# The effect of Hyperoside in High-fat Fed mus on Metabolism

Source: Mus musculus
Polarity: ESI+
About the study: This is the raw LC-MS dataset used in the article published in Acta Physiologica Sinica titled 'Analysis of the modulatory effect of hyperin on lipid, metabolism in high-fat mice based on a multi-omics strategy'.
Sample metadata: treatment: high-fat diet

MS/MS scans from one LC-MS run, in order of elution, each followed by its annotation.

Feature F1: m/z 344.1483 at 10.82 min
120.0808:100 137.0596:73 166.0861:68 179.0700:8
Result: Likely formula C19H21NO5 ([M+H]+, ion C19H22NO5+). Likely class: Carboxylic acids and derivatives. Confidence 0.95.
Peak assignments: 120.0808 C8H10N+; 137.0596 C8H9O2+; 166.0861 C9H12NO2+; 179.0700 C10H11O3+

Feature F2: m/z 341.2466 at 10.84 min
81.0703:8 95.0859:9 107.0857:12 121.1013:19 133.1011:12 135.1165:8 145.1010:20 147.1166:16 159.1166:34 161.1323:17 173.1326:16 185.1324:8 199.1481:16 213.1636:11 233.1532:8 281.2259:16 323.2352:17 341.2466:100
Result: Ion formula C23H33O2+; adduct and structure open. Likely class: Steroids and steroid derivatives. Possibly formed in the source. Confidence 1.00.
Peak assignments: 81.0703 C6H9+; 95.0859 C7H11+; 107.0857 C8H11+; 121.1013 C9H13+; 133.1011 C10H13+; 135.1165 C10H15+; 145.1010 C11H13+; 147.1166 C11H15+; 159.1166 C12H15+; 161.1323 C12H17+; 173.1326 C13H17+; 185.1324 C14H17+; 199.1481 C15H19+; 213.1636 C16H21+; 233.1532 C15H21O2+; 281.2259 C21H29+ (loss of C2H4O2); 341.2466 C23H33O2+ precursor

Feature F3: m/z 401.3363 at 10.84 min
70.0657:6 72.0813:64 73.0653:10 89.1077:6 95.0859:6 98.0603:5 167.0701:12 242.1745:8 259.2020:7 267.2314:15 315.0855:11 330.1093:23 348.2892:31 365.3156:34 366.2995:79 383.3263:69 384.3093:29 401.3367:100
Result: Likely formula C22H44N2O4 ([M+H]+, ion C22H45N2O4+). Confidence 0.93.
Peak assignments: 70.0657 C4H8N+; 72.0813 C4H10N+; 73.0653 C4H9O+; 89.1077 C4H13N2+; 95.0859 C7H11+; 98.0603 C5H8NO+; 167.0701 C9H11O3+; 242.1745 C13H24NO3+; 259.2020 C13H27N2O3+; 267.2314 C17H31O2+; 348.2892 C22H38NO2+ (loss of 2 H2O + NH3); 365.3156 C22H41N2O2+ (loss of 2 H2O); 366.2995 C22H40NO3+ (loss of H2O + NH3); 383.3263 C22H43N2O3+ (loss of H2O); 401.3367 C22H45N2O4+ precursor

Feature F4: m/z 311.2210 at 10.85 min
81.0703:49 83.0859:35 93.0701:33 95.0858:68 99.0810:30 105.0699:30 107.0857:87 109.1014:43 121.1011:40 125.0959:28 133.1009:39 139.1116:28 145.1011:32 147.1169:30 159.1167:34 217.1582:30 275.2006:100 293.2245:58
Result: Ion formula C18H31O4+; adduct and structure open. Likely class: Fatty Acyls. Confidence 1.00.
Peak assignments: 81.0703 C6H9+; 83.0859 C6H11+; 93.0701 C7H9+; 95.0858 C7H11+; 99.0810 C6H11O+; 105.0699 C8H9+; 107.0857 C8H11+; 109.1014 C8H13+; 121.1011 C9H13+; 125.0959 C8H13O+; 133.1009 C10H13+; 139.1116 C9H15O+; 145.1011 C11H13+; 147.1169 C11H15+; 159.1167 C12H15+; 217.1582 C15H21O+ (loss of C3H10O3); 275.2006 C18H27O2+ (loss of 2 H2O)

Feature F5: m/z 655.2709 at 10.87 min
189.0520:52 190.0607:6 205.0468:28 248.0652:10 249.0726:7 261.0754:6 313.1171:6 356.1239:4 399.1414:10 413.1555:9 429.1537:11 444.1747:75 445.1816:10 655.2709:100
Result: Likely formula C33H44O12 ([M+Na]+, ion C33H44NaO12+). Confidence 0.98.
Peak assignments: 189.0520 C9H10NaO3+; 205.0468 C9H10NaO4+; 248.0652 C11H13NaO5+•; 249.0726 C11H14NaO5+; 261.0754 C14H13O5+; 399.1414 C20H24NaO7+; 429.1537 C23H25O8+; 444.1747 C22H29NaO8+•; 655.2709 C33H44NaO12+ precursor

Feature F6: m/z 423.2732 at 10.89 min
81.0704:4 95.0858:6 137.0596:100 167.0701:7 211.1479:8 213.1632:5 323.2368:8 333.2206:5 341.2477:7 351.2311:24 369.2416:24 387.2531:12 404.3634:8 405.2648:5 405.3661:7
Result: Ion formula C24H39O6+; adduct and structure open. Confidence 0.97.
Peak assignments: 81.0704 C6H9+; 95.0858 C7H11+; 137.0596 C8H9O2+; 167.0701 C9H11O3+; 211.1479 C16H19+; 213.1632 C16H21+; 323.2368 C23H31O+; 333.2206 C24H29O+ (loss of H10O5); 341.2477 C23H33O2+ (loss of CH6O4); 351.2311 C24H31O2+ (loss of H8O4); 369.2416 C24H33O3+ (loss of 3 H2O); 387.2531 C24H35O4+ (loss of 2 H2O)

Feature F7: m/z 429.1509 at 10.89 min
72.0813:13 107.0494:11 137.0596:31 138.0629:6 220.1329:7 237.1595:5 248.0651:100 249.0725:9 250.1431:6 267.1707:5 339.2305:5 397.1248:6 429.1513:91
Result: Likely formula C21H26O8 ([M+Na]+, ion C21H26NaO8+). Confidence 0.98.
Peak assignments: 107.0494 C7H7O+; 137.0596 C8H9O2+; 248.0651 C11H13NaO5+•; 249.0725 C11H14NaO5+; 397.1248 C20H22NaO7+ (loss of CH4O); 429.1513 C21H26NaO8+ precursor

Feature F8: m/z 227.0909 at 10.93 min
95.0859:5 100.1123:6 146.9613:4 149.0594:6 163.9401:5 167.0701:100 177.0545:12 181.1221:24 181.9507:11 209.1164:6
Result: Ion formula C11H15O5+; adduct and structure open. This ion alone may not settle the call. Confidence 0.98.
Peak assignments: 95.0859 C7H11+; 149.0594 C9H9O2+ (loss of C2H6O3); 167.0701 C9H11O3+ (loss of C2H4O2); 177.0545 C10H9O3+ (loss of CH6O2)

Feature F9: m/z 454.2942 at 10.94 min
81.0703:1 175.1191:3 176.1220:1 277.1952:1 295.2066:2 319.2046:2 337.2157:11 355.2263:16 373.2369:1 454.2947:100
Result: Ion formula probably C28H40NO4+. Confidence 0.68.
Peak assignments: 81.0703 C6H9+; 277.1952 C21H25+; 319.2046 C23H27O+; 337.2157 C23H29O2+; 355.2263 C23H31O3+ (loss of C5H9NO); 373.2369 C23H33O4+ (loss of C5H7N); 454.2947 C28H40NO4+ precursor

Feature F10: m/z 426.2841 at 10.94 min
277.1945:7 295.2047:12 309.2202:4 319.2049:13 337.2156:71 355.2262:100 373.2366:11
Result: Likely formula C23H36O6 ([M+NH4]+, ion C23H40NO6+). Likely class: Steroids and steroid derivatives. Confidence 0.92.
Peak assignments: 277.1945 C21H25+; 295.2047 C21H27O+; 337.2156 C23H29O2+ (loss of H11NO4); 355.2262 C23H31O3+ (loss of H9NO3); 373.2366 C23H33O4+ (loss of 2 H2O + NH3)

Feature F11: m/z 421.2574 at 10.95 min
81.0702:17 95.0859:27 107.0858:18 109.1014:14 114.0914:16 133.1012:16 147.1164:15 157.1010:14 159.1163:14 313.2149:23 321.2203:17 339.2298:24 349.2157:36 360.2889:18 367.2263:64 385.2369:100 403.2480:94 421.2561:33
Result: Ion formula C24H37O6+; adduct and structure open. Likely class: Steroids and steroid derivatives. Confidence 1.00.
Peak assignments: 81.0702 C6H9+; 95.0859 C7H11+; 107.0858 C8H11+; 109.1014 C8H13+; 133.1012 C10H13+; 147.1164 C11H15+; 157.1010 C12H13+; 159.1163 C12H15+; 321.2203 C23H29O+; 349.2157 C24H29O2+ (loss of H8O4); 367.2263 C24H31O3+ (loss of 3 H2O); 385.2369 C24H33O4+ (loss of 2 H2O); 403.2480 C24H35O5+ (loss of H2O); 421.2561 C24H37O6+ precursor

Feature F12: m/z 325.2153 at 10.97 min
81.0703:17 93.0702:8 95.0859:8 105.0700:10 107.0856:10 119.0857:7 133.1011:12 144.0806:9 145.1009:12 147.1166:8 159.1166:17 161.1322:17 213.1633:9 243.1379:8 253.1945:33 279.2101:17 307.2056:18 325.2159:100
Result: Ion formula C22H29O2+; adduct and structure open. Confidence 0.99.
Peak assignments: 81.0703 C6H9+; 93.0702 C7H9+; 95.0859 C7H11+; 105.0700 C8H9+; 107.0856 C8H11+; 119.0857 C9H11+; 133.1011 C10H13+; 145.1009 C11H13+; 147.1166 C11H15+; 159.1166 C12H15+; 161.1322 C12H17+; 213.1633 C16H21+; 243.1379 C16H19O2+ (loss of C6H10); 253.1945 C19H25+ (loss of C3H4O2); 279.2101 C21H27+ (loss of CH2O2); 307.2056 C22H27O+ (loss of H2O); 325.2159 C22H29O2+ precursor

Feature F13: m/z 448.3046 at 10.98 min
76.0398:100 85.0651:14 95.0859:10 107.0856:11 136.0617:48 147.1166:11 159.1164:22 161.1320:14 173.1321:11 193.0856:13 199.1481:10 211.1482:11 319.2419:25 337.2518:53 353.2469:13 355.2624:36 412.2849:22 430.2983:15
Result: Likely formula C26H41NO5 ([M+H]+, ion C26H42NO5+). Likely class: Steroids and steroid derivatives. Confidence 0.94.
Structure candidates for C26H41NO5 [M+H]+, most likely first: 7-oxo-glycolithocholate, CC(CCC(=O)NCC(=O)O)C1CCC2C3C(=O)CC4CC(O)CCC4(C)C3CCC12C, p=18%; CC(CCC(=O)NCC(=O)O)C1CCC2C3CC(=O)C4CC(O)CCC4(C)C3CCC12C (in silico), p=3%; something else, p=79%
Peak assignments: 76.0398 C2H6NO2+; 85.0651 C5H9O+; 95.0859 C7H11+; 107.0856 C8H11+; 147.1166 C11H15+; 159.1164 C12H15+; 161.1320 C12H17+; 173.1321 C13H17+; 193.0856 C11H13O3+; 199.1481 C15H19+; 211.1482 C16H19+; 319.2419 C24H31+; 337.2518 C24H33O+; 353.2469 C24H33O2+ (loss of C2H9NO3); 355.2624 C24H35O2+ (loss of C2H7NO3); 412.2849 C26H38NO3+ (loss of 2 H2O)

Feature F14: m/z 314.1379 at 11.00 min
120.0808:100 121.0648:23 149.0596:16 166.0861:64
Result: Ion formula C18H20NO4+; adduct and structure open. Likely class: Carboxylic acids and derivatives. Confidence 1.00.
Peak assignments: 120.0808 C8H10N+; 121.0648 C8H9O+; 149.0596 C9H9O2+; 166.0861 C9H12NO2+

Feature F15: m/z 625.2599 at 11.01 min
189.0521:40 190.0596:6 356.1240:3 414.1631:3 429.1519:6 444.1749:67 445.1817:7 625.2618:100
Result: Unassigned.

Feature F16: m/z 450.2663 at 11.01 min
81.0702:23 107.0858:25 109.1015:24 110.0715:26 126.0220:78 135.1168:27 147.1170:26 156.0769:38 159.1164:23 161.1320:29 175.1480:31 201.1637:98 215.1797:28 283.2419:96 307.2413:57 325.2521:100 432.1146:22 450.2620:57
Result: No annotation.

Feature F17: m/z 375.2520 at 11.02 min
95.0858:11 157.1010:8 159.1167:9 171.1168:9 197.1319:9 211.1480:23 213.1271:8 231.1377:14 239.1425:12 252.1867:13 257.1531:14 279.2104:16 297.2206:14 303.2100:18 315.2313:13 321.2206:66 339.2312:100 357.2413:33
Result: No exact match. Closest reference: 3alpha,6beta,7beta,12alpha-Tetrahydroxy-5beta-cholan-24-oic Acid, CC(CCC(=O)O)C1CCC2C3C(O)C(O)C4CC(O)CCC4(C)C3CC(O)C12C ([M+H-2H2O]+ 389.2686), shifted by -14.0157 (-CH2). That gives C23H35O4+. The scaffold is a hypothesis.
Peak assignments: 95.0858 C7H11+; 157.1010 C12H13+; 159.1167 C12H15+; 171.1168 C13H15+; 197.1319 C15H17+; 211.1480 C16H19+; 213.1271 C15H17O+; 231.1377 C15H19O2+; 252.1867 C19H24+•; 303.2100 C23H27+ (loss of H8O4); 321.2206 C23H29O+ (loss of 3 H2O); 339.2312 C23H31O2+ (loss of 2 H2O); 357.2413 C23H33O3+ (loss of H2O)

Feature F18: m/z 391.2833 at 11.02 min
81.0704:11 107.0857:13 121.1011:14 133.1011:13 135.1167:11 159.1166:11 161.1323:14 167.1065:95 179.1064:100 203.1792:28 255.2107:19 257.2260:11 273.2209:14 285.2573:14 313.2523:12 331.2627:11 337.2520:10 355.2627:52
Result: Ion formula C24H39O4+; adduct and structure open. Likely class: Steroids and steroid derivatives. Confidence 0.99.
Peak assignments: 81.0704 C6H9+; 107.0857 C8H11+; 121.1011 C9H13+; 133.1011 C10H13+; 135.1167 C10H15+; 159.1166 C12H15+; 161.1323 C12H17+; 167.1065 C10H15O2+; 179.1064 C11H15O2+; 203.1792 C15H23+; 255.2107 C19H27+; 257.2260 C19H29+; 273.2209 C19H29O+; 285.2573 C21H33+; 313.2523 C22H33O+ (loss of C2H6O3); 331.2627 C22H35O2+ (loss of C2H4O2); 337.2520 C24H33O+ (loss of 3 H2O); 355.2627 C24H35O2+ (loss of 2 H2O)

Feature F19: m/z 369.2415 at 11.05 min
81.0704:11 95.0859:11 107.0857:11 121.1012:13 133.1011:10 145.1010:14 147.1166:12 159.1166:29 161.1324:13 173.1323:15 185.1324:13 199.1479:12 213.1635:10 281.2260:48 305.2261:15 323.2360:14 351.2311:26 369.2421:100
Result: Ion formula C24H33O3+; adduct and structure open. Likely class: Steroids and steroid derivatives. Confidence 1.00.
Peak assignments: 81.0704 C6H9+; 95.0859 C7H11+; 107.0857 C8H11+; 121.1012 C9H13+; 133.1011 C10H13+; 145.1010 C11H13+; 147.1166 C11H15+; 159.1166 C12H15+; 161.1324 C12H17+; 173.1323 C13H17+; 185.1324 C14H17+; 199.1479 C15H19+; 213.1635 C16H21+; 281.2260 C21H29+ (loss of C3H4O3); 305.2261 C23H29+ (loss of CH2O2 + H2O); 323.2360 C23H31O+ (loss of CH2O2); 351.2311 C24H31O2+ (loss of H2O); 369.2421 C24H33O3+ precursor

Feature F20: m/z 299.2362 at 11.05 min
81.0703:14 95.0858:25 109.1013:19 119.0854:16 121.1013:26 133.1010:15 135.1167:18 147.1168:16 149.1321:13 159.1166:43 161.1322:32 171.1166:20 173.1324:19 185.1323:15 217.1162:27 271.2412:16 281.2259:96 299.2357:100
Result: Ion formula C21H31O+; adduct and structure open. Confidence 1.00.
Peak assignments: 81.0703 C6H9+; 95.0858 C7H11+; 109.1013 C8H13+; 119.0854 C9H11+; 121.1013 C9H13+; 133.1010 C10H13+; 135.1167 C10H15+; 147.1168 C11H15+; 149.1321 C11H17+; 159.1166 C12H15+; 161.1322 C12H17+; 171.1166 C13H15+; 173.1324 C13H17+; 185.1323 C14H17+; 271.2412 C20H31+ (loss of CO); 281.2259 C21H29+ (loss of H2O); 299.2357 C21H31O+ precursor

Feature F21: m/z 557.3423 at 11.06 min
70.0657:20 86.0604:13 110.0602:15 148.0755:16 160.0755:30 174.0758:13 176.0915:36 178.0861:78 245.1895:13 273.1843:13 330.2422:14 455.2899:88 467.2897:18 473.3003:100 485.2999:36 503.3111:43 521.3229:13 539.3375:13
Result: Ion formula C28H49N2O9+; adduct and structure open. Confidence 0.91.
Peak assignments: 70.0657 C4H8N+; 86.0604 C4H8NO+; 110.0602 C6H8NO+; 148.0755 C9H10NO+; 160.0755 C10H10NO+; 174.0758 C7H12NO4+; 176.0915 C7H14NO4+; 178.0861 C10H12NO2+; 245.1895 C17H25O+; 273.1843 C18H25O2+; 330.2422 C21H32NO2+; 455.2899 C27H39N2O4+; 467.2897 C28H39N2O4+ (loss of H10O5); 473.3003 C27H41N2O5+ (loss of CH8O4); 485.2999 C28H41N2O5+ (loss of H8O4); 503.3111 C28H43N2O6+ (loss of 3 H2O); 521.3229 C28H45N2O7+ (loss of 2 H2O)

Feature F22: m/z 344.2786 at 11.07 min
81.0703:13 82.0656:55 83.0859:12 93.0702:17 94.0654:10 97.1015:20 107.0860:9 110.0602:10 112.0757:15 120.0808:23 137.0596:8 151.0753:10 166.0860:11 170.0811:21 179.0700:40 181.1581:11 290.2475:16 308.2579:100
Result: Ion formula C19H38NO4+; adduct and structure open. Confidence 0.98.
Peak assignments: 81.0703 C6H9+; 82.0656 C5H8N+; 83.0859 C6H11+; 93.0702 C7H9+; 94.0654 C6H8N+; 97.1015 C7H13+; 107.0860 C8H11+; 110.0602 C6H8NO+; 112.0757 C6H10NO+; 120.0808 C8H10N+; 137.0596 C8H9O2+; 151.0753 C9H11O2+; 166.0860 C9H12NO2+; 170.0811 C8H12NO3+; 181.1581 C12H21O+; 290.2475 C19H32NO+ (loss of 3 H2O); 308.2579 C19H34NO2+ (loss of 2 H2O)

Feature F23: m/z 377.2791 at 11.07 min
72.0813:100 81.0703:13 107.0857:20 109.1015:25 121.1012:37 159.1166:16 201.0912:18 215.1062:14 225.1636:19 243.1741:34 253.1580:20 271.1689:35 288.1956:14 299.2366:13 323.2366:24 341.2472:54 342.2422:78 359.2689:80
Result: Likely formula C22H36N2O3 ([M+H]+, ion C22H37N2O3+). Confidence 0.91.
Peak assignments: 72.0813 C4H10N+; 81.0703 C6H9+; 107.0857 C8H11+; 109.1015 C8H13+; 121.1012 C9H13+; 159.1166 C12H15+; 201.0912 C13H13O2+; 243.1741 C17H23O+; 288.1956 C18H26NO2+ (loss of C4H11NO); 299.2366 C21H31O+ (loss of CH6N2O2); 342.2422 C22H32NO2+ (loss of H2O + NH3); 359.2689 C22H35N2O2+ (loss of H2O)

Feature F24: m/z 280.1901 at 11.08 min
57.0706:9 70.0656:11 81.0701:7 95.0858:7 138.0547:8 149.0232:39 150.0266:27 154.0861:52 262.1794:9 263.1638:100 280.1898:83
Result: Ion formula C16H26NO3+; adduct and structure open. Confidence 1.00.
Peak assignments: 57.0706 C4H9+; 70.0656 C4H8N+; 81.0701 C6H9+; 95.0858 C7H11+; 138.0547 C7H8NO2+; 149.0232 C8H5O3+; 154.0861 C8H12NO2+; 262.1794 C16H24NO2+ (loss of H2O); 263.1638 C16H23O3+ (loss of NH3); 280.1898 C16H26NO3+ precursor

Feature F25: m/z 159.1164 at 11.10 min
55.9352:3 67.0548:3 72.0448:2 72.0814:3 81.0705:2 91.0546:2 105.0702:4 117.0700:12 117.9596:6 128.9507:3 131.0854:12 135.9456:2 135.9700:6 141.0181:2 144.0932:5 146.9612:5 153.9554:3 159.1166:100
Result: Ion formula C12H15+; adduct and structure open. Possibly formed in the source. Confidence 0.96.
Peak assignments: 67.0548 C5H7+ (loss of C7H8); 81.0705 C6H9+ (loss of C6H6); 91.0546 C7H7+ (loss of C5H8); 105.0702 C8H9+ (loss of C4H6); 117.0700 C9H9+ (loss of C3H6); 131.0854 C10H11+ (loss of C2H4); 144.0932 C11H12+•; 159.1166 C12H15+ precursor

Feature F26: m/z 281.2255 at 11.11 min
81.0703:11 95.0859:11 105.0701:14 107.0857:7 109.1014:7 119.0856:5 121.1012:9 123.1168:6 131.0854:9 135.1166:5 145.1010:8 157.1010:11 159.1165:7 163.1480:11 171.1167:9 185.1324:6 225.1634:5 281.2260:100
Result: Ion formula C21H29+; adduct and structure open. Confidence 0.92.
Peak assignments: 81.0703 C6H9+; 95.0859 C7H11+; 105.0701 C8H9+; 107.0857 C8H11+; 109.1014 C8H13+; 119.0856 C9H11+; 121.1012 C9H13+; 123.1168 C9H15+; 131.0854 C10H11+; 135.1166 C10H15+; 145.1010 C11H13+; 157.1010 C12H13+; 159.1165 C12H15+; 163.1480 C12H19+; 171.1167 C13H15+; 185.1324 C14H17+ (loss of C7H12); 225.1634 C17H21+ (loss of C4H8); 281.2260 C21H29+ precursor

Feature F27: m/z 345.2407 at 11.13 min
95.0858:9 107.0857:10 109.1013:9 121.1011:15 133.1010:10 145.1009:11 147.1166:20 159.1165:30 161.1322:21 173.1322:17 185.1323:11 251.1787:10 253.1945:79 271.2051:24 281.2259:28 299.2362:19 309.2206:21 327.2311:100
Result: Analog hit: androstanedione | CC12CCC3C(CCC4CC(=O)CCC43C)C1CCC2=O | [M+H]+ | delta +56.0262 | +C3H4O. Likely C22H32O3, observed as [M+H]+. Treat the relationship as a lead only.
Peak assignments: 95.0858 C7H11+; 107.0857 C8H11+; 109.1013 C8H13+; 121.1011 C9H13+; 133.1010 C10H13+; 145.1009 C11H13+; 147.1166 C11H15+; 159.1165 C12H15+; 161.1322 C12H17+; 173.1322 C13H17+; 185.1323 C14H17+; 253.1945 C19H25+ (loss of C3H8O3); 271.2051 C19H27O+ (loss of C3H6O2); 299.2362 C21H31O+ (loss of CH2O2); 309.2206 C22H29O+ (loss of 2 H2O); 327.2311 C22H31O2+ (loss of H2O)

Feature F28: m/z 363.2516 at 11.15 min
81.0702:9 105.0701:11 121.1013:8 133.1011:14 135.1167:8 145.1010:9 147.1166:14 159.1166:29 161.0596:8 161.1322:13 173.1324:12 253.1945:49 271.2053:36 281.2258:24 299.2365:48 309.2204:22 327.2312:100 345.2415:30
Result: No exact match. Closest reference: Nor-3k, 7a-COOH, CC(CC(=O)O)C1CCC2C3C(O)CC4CC(=O)CCC4(C)C3CCC12C ([M+H]+ 377.2686), shifted by -14.0157 (-CH2). So [M+H]+ of C22H34O4. Treat the relationship as a lead only.
Peak assignments: 81.0702 C6H9+; 121.1013 C9H13+; 133.1011 C10H13+; 135.1167 C10H15+; 145.1010 C11H13+; 159.1166 C12H15+; 173.1324 C13H17+; 253.1945 C19H25+; 271.2053 C19H27O+ (loss of C3H8O3); 281.2258 C21H29+ (loss of CH6O4); 299.2365 C21H31O+ (loss of CH2O2 + H2O); 309.2204 C22H29O+ (loss of 3 H2O); 327.2312 C22H31O2+ (loss of 2 H2O); 345.2415 C22H33O3+ (loss of H2O)

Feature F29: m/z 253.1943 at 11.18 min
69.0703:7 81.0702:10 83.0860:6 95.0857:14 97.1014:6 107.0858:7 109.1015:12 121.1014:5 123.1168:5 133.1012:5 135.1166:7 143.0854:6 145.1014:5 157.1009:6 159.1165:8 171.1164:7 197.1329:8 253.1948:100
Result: Ion formula C19H25+; adduct and structure open. Confidence 0.92. May be an in-source fragment of F27.
Peak assignments: 69.0703 C5H9+; 81.0702 C6H9+; 83.0860 C6H11+; 95.0857 C7H11+; 97.1014 C7H13+; 107.0858 C8H11+; 109.1015 C8H13+; 121.1014 C9H13+; 123.1168 C9H15+; 133.1012 C10H13+; 135.1166 C10H15+; 143.0854 C11H11+; 145.1014 C11H13+; 157.1009 C12H13+ (loss of C7H12); 159.1165 C12H15+ (loss of C7H10); 171.1164 C13H15+ (loss of C6H10); 197.1329 C15H17+ (loss of C4H8); 253.1948 C19H25+ precursor
